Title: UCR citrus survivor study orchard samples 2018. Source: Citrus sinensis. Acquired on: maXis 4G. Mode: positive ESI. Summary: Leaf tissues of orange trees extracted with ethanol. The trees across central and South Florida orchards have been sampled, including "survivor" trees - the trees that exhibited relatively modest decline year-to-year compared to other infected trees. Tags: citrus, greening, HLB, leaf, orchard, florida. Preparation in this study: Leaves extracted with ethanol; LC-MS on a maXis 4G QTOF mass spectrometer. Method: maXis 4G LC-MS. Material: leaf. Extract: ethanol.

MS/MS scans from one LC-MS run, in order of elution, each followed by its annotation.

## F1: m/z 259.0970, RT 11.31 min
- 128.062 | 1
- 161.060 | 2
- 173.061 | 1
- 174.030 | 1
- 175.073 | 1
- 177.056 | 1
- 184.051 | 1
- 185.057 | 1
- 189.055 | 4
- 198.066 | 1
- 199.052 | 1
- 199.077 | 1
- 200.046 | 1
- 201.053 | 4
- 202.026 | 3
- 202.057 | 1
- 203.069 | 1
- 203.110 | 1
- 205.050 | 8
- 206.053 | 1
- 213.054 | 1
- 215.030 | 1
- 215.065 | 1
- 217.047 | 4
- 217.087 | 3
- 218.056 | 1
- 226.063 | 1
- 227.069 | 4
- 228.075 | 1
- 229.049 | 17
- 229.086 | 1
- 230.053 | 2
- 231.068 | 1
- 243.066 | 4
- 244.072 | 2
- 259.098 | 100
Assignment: C15H15O4+; most likely C15H14O4 as [M+H]+. No structure assigned. Class: Coumarins and derivatives.
Peak formulas, by exact mass: m/z 259.098 C15H15O4+ precursor | m/z 243.066 C14H11O4+ (CH4 lost) | m/z 229.086 C14H13O3+ (CH2O lost) | m/z 229.049 C13H9O4+ (C2H6 lost) | m/z 217.087 C13H13O3+ (C2H2O lost) | m/z 213.054 C13H9O3+ (C2H6O lost) | m/z 205.050 C11H9O4+ (C4H6 lost) | m/z 202.026 C11H6O4+• | m/z 189.055 C11H9O3+ (C4H6O lost) | m/z 177.056 C10H9O3+ (C5H6O lost) | m/z 161.060 C10H9O2+ (C5H6O2 lost)
Ranked candidates for C15H14O4 [M+H]+: Xanthoxyletin, COc1c2c(cc3oc(=O)ccc13)OC(C)(C)C=C2 (0.24) | 5-Methoxyseselin, COc1cc2c(c3oc(=O)ccc13)C=CC(C)(C)O2 (0.07) | not listed (0.69)

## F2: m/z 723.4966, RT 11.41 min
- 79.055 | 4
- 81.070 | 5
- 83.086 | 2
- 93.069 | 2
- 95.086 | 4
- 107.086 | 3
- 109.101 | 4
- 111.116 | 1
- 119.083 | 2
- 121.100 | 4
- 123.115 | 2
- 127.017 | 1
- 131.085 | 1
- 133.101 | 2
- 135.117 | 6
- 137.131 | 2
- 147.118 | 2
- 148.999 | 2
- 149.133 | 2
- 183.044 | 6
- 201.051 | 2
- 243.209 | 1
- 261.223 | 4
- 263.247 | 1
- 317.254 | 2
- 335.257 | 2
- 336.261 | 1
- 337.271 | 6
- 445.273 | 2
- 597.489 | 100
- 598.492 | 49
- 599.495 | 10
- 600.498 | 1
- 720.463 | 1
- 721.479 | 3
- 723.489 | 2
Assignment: C41H72O8P+; most likely C41H71O8P as [M+H]+. No structure assigned.
Peak formulas, by exact mass: m/z 723.489 C41H72O8P+ precursor | m/z 597.489 C39H65O4+ | m/z 183.044 C12H7O2+ | m/z 135.117 C10H15+ | m/z 95.086 C7H11+ | m/z 81.070 C6H9+
Ranked candidates for C41H71O8P [M+H]+: CCC=CCC=CCC=CCCCCCCCC(=O)OC(COC(=O)CCCCCCCC=CCC=CCCCCC)COP(=O)(O)OCC (0.47) | not listed (0.53)

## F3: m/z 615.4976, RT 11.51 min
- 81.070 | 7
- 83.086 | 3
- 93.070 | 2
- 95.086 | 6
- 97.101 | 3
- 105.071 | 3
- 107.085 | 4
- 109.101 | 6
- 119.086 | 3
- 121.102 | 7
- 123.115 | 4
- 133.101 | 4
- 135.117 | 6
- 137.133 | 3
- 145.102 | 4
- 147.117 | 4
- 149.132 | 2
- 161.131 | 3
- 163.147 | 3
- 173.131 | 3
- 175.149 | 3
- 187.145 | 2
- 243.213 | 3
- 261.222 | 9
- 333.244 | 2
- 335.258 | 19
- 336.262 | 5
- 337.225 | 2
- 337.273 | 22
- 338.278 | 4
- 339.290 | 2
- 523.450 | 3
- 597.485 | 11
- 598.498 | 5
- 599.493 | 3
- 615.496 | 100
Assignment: Ion formula probably C39H67O5+.
Peak formulas, by exact mass: m/z 615.496 C39H67O5+ precursor | m/z 598.498 C39H66O4+• | m/z 523.450 C36H59O2+ (C3H8O3 lost) | m/z 339.290 C21H39O3+ | m/z 337.273 C21H37O3+ | m/z 335.258 C21H35O3+ | m/z 333.244 C21H33O3+ | m/z 261.222 C18H29O+ | m/z 175.149 C13H19+ | m/z 149.132 C11H17+ | m/z 147.117 C11H15+ | m/z 145.102 C11H13+ | m/z 137.133 C10H17+ | m/z 135.117 C10H15+ | m/z 133.101 C10H13+ | m/z 121.102 C9H13+ | m/z 119.086 C9H11+ | m/z 109.101 C8H13+ | m/z 107.085 C8H11+ | m/z 105.071 C8H9+ | m/z 97.101 C7H13+ | m/z 95.086 C7H11+ | m/z 93.070 C7H9+ | m/z 83.086 C6H11+ | m/z 81.070 C6H9+

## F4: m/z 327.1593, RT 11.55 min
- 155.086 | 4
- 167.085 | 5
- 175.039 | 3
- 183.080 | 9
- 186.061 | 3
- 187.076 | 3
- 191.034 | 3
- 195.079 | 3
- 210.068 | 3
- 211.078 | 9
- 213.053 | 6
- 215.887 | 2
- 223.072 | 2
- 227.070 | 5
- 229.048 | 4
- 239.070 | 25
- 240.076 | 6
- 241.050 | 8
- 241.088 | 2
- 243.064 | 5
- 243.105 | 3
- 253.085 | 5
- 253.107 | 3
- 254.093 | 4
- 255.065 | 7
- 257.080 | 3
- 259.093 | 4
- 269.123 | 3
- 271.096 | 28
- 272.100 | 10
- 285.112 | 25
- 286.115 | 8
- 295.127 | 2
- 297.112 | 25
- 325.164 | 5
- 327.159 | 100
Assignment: C20H23O4+; most likely C20H22O4 as [M+H]+. No structure assigned.
Peak formulas, by exact mass: m/z 327.159 C20H23O4+ precursor | m/z 297.112 C18H17O4+ (C2H6 lost) | m/z 285.112 C17H17O4+ (C3H6 lost) | m/z 271.096 C16H15O4+ (C4H8 lost) | m/z 255.065 C15H11O4+ (C5H12 lost) | m/z 254.093 C16H14O3+• | m/z 241.050 C14H9O4+ (C6H14 lost) | m/z 239.070 C15H11O3+ (C5H12O lost) | m/z 227.070 C14H11O3+ | m/z 210.068 C14H10O2+• | m/z 191.034 C10H7O4+ | m/z 187.076 C12H11O2+ | m/z 183.080 C13H11O+ | m/z 175.039 C10H7O3+ | m/z 167.085 C13H11+ | m/z 155.086 C12H11+
Ranked candidates for C20H22O4 [M+H]+: Dentatin, C=CC(C)(C)c1c2c(c(OC)c3ccc(=O)oc13)C=CC(C)(C)O2 (0.29) | C=CC(C)(C)c1c(OC)c2c(c3ccc(=O)oc13)OC(C)(C)C=C2 (0.17) | not listed (0.54)

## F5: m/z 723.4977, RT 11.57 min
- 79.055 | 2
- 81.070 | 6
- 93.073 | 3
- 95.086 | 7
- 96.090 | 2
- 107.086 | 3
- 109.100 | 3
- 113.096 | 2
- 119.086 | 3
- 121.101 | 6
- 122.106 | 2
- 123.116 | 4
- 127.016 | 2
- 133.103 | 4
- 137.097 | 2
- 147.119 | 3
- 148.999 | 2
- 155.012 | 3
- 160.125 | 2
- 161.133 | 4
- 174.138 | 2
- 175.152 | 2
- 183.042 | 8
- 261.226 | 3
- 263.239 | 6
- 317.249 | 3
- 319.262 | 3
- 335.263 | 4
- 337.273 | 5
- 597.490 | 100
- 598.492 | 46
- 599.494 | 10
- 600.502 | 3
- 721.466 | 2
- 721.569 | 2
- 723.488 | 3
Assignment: C41H72O8P+; most likely C41H71O8P as [M+H]+. No structure assigned.
Peak formulas, by exact mass: m/z 597.490 C39H65O4+ | m/z 337.273 C21H37O3+ | m/z 183.042 C5H12O5P+ | m/z 161.133 C12H17+ | m/z 121.101 C9H13+ | m/z 95.086 C7H11+ | m/z 81.070 C6H9+
Ranked candidates for C41H71O8P [M+H]+: CCC=CCC=CCC=CCCCCCCCC(=O)OC(COC(=O)CCCCCCCC=CCC=CCCCCC)COP(=O)(O)OCC (0.47) | not listed (0.53)

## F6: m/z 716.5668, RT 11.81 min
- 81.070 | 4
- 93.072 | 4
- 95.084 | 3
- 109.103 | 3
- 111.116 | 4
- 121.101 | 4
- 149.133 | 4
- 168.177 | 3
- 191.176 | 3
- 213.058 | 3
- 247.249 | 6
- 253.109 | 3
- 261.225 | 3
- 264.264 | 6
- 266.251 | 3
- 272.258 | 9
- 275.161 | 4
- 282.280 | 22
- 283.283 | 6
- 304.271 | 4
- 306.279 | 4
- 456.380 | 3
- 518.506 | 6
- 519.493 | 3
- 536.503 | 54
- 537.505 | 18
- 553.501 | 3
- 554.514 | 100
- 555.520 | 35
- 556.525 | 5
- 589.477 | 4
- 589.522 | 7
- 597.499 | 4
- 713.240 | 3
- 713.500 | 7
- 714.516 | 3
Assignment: [M+H-H2O]+ of HexCer 34:0;O4, C40H79NO10.
Peak formulas, by exact mass: m/z 589.522 C38H69O4+ | m/z 554.514 C34H68NO4+ | m/z 536.503 C34H66NO3+ | m/z 282.280 C18H36NO+ | m/z 272.258 C16H34NO2+ | m/z 149.133 C11H17+

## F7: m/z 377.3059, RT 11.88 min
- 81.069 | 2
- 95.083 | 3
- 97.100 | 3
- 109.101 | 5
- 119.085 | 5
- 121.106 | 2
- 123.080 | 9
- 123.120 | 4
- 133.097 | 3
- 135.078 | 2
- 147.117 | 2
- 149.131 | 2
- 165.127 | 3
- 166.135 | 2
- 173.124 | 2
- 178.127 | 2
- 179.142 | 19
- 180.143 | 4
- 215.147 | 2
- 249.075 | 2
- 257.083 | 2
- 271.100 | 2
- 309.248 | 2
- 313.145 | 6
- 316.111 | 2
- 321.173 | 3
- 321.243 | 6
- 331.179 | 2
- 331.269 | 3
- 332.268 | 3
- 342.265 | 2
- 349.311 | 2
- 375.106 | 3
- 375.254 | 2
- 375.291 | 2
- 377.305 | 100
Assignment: Composition C24H41O3+; not identified further.
Peak formulas, by exact mass: m/z 377.305 C24H41O3+ precursor | m/z 349.311 C23H41O2+ (CO lost) | m/z 321.243 C20H33O3+ (C4H8 lost) | m/z 179.142 C12H19O+ | m/z 147.117 C11H15+ | m/z 123.080 C8H11O+ | m/z 119.085 C9H11+ | m/z 109.101 C8H13+ | m/z 81.069 C6H9+

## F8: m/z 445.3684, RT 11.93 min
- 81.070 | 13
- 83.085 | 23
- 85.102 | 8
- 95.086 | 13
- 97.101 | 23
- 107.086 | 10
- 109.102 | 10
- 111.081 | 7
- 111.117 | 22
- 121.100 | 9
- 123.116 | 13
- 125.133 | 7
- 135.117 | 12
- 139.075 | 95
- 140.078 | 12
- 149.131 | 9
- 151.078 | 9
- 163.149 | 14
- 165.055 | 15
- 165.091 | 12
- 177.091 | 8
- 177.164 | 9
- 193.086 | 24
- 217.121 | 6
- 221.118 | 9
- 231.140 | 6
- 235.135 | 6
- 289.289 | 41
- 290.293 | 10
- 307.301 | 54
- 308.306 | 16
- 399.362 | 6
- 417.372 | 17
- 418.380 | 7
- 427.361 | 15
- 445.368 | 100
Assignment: Composition C29H49O3+; not identified further.
Peak formulas, by exact mass: m/z 445.368 C29H49O3+ precursor | m/z 417.372 C28H49O2+ (CO lost) | m/z 399.362 C28H47O+ (CH2O2 lost) | m/z 307.301 C21H39O+ | m/z 289.289 C21H37+ | m/z 221.118 C13H17O3+ | m/z 193.086 C11H13O3+ | m/z 177.164 C13H21+ | m/z 177.091 C11H13O2+ | m/z 165.091 C10H13O2+ | m/z 165.055 C9H9O3+ | m/z 163.149 C12H19+ | m/z 139.075 C8H11O2+ | m/z 135.117 C10H15+ | m/z 125.133 C9H17+ | m/z 123.116 C9H15+ | m/z 111.117 C8H15+ | m/z 111.081 C7H11O+ | m/z 109.102 C8H13+ | m/z 107.086 C8H11+ | m/z 97.101 C7H13+ | m/z 95.086 C7H11+ | m/z 85.102 C6H13+ | m/z 83.085 C6H11+ | m/z 81.070 C6H9+

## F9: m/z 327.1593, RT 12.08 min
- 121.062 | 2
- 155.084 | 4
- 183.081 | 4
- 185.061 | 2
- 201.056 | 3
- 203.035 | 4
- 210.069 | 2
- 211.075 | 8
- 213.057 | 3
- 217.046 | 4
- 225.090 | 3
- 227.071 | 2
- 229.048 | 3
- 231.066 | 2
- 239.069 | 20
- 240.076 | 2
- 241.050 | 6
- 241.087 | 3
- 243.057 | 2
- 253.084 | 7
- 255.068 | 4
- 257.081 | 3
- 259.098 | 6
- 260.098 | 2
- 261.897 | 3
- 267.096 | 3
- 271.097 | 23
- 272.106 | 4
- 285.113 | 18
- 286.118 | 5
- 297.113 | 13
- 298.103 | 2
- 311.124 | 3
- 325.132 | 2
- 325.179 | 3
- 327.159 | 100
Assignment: C20H23O4+; most likely C20H22O4 as [M+H]+. No structure assigned.
Peak formulas, by exact mass: m/z 327.159 C20H23O4+ precursor | m/z 297.113 C18H17O4+ (C2H6 lost) | m/z 285.113 C17H17O4+ (C3H6 lost) | m/z 271.097 C16H15O4+ (C4H8 lost) | m/z 257.081 C15H13O4+ (C5H10 lost) | m/z 241.087 C15H13O3+ (C5H10O lost) | m/z 241.050 C14H9O4+ (C6H14 lost) | m/z 231.066 C13H11O4+ (C7H12 lost) | m/z 227.071 C14H11O3+ | m/z 211.075 C14H11O2+ | m/z 203.035 C11H7O4+ | m/z 201.056 C12H9O3+ | m/z 183.081 C13H11O+
Ranked candidates for C20H22O4 [M+H]+: Dentatin, C=CC(C)(C)c1c2c(c(OC)c3ccc(=O)oc13)C=CC(C)(C)O2 (0.29) | C=CC(C)(C)c1c(OC)c2c(c3ccc(=O)oc13)OC(C)(C)C=C2 (0.17) | not listed (0.54)

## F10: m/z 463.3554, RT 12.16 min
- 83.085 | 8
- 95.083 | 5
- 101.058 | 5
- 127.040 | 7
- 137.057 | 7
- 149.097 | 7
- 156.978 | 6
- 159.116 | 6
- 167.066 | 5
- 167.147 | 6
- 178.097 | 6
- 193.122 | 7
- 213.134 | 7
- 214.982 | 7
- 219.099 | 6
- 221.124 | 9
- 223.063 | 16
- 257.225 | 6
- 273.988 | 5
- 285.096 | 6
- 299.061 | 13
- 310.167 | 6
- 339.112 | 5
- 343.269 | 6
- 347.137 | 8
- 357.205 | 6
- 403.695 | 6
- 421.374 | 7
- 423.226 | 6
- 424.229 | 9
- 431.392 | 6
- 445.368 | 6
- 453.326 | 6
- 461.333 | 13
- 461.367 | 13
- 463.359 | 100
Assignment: Not annotated.

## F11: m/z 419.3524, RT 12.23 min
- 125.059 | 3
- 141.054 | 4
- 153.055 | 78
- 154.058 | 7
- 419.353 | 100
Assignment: C27H47O3+; most likely C27H46O3 as [M+H]+. No structure assigned.
Peak formulas, by exact mass: m/z 419.353 C27H47O3+ precursor | m/z 153.055 C8H9O3+ | m/z 141.054 C7H9O3+ | m/z 125.059 C7H9O2+
Ranked candidates for C27H46O3 [M+H]+: CCCCCCCCCCCCCCCCCCCCC1=CC(=O)C=C(OC)C1=O (in silico) (0.08) | COc1c(O)cc(O)cc1CCC(C)CCCC(C)CCCC(C)CCC=C(C)C (0.04) | not listed (0.88)

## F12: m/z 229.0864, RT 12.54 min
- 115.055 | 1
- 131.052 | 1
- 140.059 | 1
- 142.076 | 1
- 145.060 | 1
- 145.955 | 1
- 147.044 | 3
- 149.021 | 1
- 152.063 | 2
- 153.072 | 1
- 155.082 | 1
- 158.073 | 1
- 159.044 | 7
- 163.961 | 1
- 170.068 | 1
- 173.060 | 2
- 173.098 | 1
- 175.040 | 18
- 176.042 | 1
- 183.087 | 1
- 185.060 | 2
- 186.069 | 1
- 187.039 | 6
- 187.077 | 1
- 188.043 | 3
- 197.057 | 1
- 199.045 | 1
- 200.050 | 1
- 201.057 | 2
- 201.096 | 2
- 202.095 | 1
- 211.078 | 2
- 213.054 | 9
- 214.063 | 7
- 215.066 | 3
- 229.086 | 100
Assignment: C14H13O3+; most likely C14H12O3 as [M+H]+. No structure assigned.
Peak formulas, by exact mass: m/z 229.086 C14H13O3+ precursor | m/z 214.063 C13H10O3+• | m/z 187.039 C11H7O3+ (C3H6 lost) | m/z 185.060 C12H9O2+ (C2H4O lost) | m/z 175.040 C10H7O3+ (C4H6 lost) | m/z 173.060 C11H9O2+ (C3H4O lost) | m/z 159.044 C10H7O2+ (C4H6O lost) | m/z 147.044 C9H7O2+ (C5H6O lost) | m/z 115.055 C9H7+
Ranked candidates for C14H12O3 [M+H]+: Seselin, CC1(C)C=Cc2c(ccc3ccc(=O)oc23)O1 (0.19) | Xanthyletin, CC1(C)C=Cc2cc3ccc(=O)oc3cc2O1 (0.11) | not listed (0.70)

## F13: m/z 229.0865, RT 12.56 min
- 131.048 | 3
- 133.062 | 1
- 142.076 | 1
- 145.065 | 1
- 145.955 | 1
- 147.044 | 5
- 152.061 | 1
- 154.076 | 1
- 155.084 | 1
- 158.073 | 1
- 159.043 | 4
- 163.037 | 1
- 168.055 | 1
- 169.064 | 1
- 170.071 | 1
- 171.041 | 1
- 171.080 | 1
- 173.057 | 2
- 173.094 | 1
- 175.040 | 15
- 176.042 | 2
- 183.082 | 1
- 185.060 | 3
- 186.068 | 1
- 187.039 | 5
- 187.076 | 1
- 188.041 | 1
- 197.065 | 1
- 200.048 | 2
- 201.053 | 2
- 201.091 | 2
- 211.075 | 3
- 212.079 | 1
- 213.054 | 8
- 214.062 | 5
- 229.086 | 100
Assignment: C14H13O3+; most likely C14H12O3 as [M+H]+. No structure assigned.
Peak formulas, by exact mass: m/z 229.086 C14H13O3+ precursor | m/z 214.062 C13H10O3+• | m/z 213.054 C13H9O3+ (CH4 lost) | m/z 211.075 C14H11O2+ (H2O lost) | m/z 201.091 C13H13O2+ (CO lost) | m/z 200.048 C12H8O3+• | m/z 187.076 C12H11O2+ (C2H2O lost) | m/z 187.039 C11H7O3+ (C3H6 lost) | m/z 185.060 C12H9O2+ (C2H4O lost) | m/z 175.040 C10H7O3+ (C4H6 lost) | m/z 171.080 C12H11O+ (C2H2O2 lost) | m/z 169.064 C12H9O+ (C2H4O2 lost) | m/z 147.044 C9H7O2+ (C5H6O lost) | m/z 145.065 C10H9O+ (C4H4O2 lost)
Ranked candidates for C14H12O3 [M+H]+: Seselin, CC1(C)C=Cc2c(ccc3ccc(=O)oc23)O1 (0.19) | Xanthyletin, CC1(C)C=Cc2cc3ccc(=O)oc3cc2O1 (0.11) | not listed (0.70)

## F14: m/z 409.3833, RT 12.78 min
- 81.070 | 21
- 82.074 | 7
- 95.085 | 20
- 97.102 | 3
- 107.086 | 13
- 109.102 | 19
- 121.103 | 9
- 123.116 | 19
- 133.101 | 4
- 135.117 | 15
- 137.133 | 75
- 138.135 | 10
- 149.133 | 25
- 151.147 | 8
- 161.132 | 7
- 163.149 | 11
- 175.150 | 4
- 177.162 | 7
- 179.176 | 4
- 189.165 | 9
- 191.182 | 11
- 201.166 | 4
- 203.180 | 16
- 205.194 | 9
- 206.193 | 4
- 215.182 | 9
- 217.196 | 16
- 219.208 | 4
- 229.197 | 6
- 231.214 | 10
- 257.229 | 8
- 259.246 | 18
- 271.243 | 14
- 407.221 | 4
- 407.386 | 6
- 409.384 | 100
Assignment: Composition C30H49+; not identified further.
Peak formulas, by exact mass: m/z 409.384 C30H49+ precursor | m/z 271.243 C20H31+ | m/z 203.180 C15H23+ | m/z 189.165 C14H21+ | m/z 163.149 C12H19+ | m/z 161.132 C12H17+ | m/z 151.147 C11H19+ | m/z 149.133 C11H17+ | m/z 137.133 C10H17+ | m/z 135.117 C10H15+ | m/z 133.101 C10H13+ | m/z 123.116 C9H15+ | m/z 109.102 C8H13+ | m/z 107.086 C8H11+ | m/z 95.085 C7H11+ | m/z 81.070 C6H9+

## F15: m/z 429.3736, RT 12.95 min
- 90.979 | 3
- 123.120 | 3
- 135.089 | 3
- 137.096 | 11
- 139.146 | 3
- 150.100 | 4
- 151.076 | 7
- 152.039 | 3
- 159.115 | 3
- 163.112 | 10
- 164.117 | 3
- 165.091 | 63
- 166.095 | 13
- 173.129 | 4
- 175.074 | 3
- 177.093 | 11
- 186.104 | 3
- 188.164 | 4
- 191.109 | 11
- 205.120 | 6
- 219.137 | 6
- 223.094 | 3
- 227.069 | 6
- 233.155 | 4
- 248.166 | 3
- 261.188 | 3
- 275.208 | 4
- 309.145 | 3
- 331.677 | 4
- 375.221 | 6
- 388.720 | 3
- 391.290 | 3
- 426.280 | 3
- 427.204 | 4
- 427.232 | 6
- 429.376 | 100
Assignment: Composition C29H49O2+; not identified further.
Peak formulas, by exact mass: m/z 429.376 C29H49O2+ precursor | m/z 165.091 C10H13O2+ | m/z 163.112 C11H15O+ | m/z 151.076 C9H11O2+ | m/z 137.096 C9H13O+

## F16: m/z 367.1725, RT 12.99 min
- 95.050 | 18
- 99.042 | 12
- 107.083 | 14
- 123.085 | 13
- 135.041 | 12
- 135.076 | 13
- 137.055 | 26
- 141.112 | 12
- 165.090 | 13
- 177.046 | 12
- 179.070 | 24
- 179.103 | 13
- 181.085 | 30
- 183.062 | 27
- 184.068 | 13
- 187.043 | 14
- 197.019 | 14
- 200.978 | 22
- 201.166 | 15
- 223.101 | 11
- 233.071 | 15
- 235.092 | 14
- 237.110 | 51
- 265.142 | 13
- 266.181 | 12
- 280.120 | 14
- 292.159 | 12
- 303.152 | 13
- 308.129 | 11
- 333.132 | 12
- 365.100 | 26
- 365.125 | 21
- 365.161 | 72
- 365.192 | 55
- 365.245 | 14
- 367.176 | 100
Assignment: No annotation.

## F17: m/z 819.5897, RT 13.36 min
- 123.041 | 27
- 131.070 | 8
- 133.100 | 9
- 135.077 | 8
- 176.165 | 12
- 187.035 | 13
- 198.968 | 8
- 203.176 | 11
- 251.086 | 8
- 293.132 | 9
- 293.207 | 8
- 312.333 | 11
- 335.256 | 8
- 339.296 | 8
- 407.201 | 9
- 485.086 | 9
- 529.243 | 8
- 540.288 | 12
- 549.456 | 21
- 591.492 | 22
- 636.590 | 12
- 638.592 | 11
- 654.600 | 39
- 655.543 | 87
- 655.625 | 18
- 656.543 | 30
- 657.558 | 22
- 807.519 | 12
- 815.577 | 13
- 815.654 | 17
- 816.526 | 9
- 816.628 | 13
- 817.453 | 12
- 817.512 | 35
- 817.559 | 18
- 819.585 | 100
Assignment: No annotation.

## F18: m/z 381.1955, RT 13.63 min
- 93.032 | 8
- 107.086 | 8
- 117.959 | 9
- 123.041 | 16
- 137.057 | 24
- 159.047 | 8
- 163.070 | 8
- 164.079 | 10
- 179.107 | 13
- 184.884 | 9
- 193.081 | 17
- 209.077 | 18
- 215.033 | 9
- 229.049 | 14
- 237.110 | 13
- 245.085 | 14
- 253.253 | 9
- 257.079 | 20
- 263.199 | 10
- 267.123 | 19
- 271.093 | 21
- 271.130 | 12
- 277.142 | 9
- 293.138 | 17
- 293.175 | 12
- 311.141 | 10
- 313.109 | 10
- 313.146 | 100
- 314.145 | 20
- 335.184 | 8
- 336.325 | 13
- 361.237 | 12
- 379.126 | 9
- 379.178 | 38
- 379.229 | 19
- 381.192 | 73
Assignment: No annotation.
